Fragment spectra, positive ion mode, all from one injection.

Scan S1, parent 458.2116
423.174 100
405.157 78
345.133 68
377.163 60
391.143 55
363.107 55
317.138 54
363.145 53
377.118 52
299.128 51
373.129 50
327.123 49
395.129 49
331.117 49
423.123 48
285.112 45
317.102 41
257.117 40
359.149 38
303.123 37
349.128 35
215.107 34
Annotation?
No confident match or formula. RT = 3.6 min

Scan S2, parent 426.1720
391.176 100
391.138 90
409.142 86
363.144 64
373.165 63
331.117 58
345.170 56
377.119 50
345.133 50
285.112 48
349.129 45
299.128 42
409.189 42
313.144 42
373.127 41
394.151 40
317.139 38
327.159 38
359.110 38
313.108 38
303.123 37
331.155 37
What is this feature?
Unknown. RT = 4.0 min

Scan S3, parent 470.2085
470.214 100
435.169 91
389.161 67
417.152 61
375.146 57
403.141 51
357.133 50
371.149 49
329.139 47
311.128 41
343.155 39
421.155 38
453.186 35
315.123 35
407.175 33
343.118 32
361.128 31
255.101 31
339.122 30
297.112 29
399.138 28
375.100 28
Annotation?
No confident match or formula. RT = 3.8 min

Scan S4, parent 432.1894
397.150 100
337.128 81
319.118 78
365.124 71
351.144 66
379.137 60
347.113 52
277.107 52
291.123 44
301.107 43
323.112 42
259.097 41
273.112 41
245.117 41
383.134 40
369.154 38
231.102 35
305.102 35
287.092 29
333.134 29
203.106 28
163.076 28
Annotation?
Likely formula C19H26O10 ([M+NH4]+, ion C19H30NO10+). Confidence 0.92. RT = 3.7 min.
Assigned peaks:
  163.076 = C10H11O2+
  203.106 = C13H15O2+
  231.102 = C14H15O3+
  273.112 = C16H17O4+
  287.092 = C16H15O5+
  291.123 = C16H19O5+
  301.107 = C17H17O5+
  305.102 = C16H17O6+
  319.118 = C17H19O6+
  323.112 = C16H19O7+
  333.134 = C18H21O6+ (CH9NO4 lost)
  337.128 = C17H21O7+ (C2H9NO3 lost)
  347.113 = C18H19O7+ (CH11NO3 lost)
  351.144 = C18H23O7+ (CH7NO3 lost)
  365.124 = C18H21O8+ (CH9NO2 lost)
  369.154 = C18H25O8+ (CH5NO2 lost)
  379.137 = C19H23O8+ (2 H2O + NH3 lost)
  383.134 = C18H23O9+ (CH7NO lost)
  397.150 = C19H25O9+ (H2O + NH3 lost)

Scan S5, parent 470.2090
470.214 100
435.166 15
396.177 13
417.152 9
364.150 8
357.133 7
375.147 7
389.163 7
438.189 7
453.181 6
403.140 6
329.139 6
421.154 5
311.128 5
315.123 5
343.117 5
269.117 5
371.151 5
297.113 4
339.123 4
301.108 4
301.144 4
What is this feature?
Unknown. RT = 3.8 min

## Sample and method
Source given for the study: environmental samples
MS platform: Q Exactive
Preparation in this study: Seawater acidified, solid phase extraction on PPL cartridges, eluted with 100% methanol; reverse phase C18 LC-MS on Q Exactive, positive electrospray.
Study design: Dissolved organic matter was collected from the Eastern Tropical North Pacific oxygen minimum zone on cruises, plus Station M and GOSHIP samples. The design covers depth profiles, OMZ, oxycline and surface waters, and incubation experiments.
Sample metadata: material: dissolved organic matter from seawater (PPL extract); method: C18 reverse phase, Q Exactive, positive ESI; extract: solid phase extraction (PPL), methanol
Project: Lab ETNP 2017 and 2018
Tags: DOM, marine metabolomes
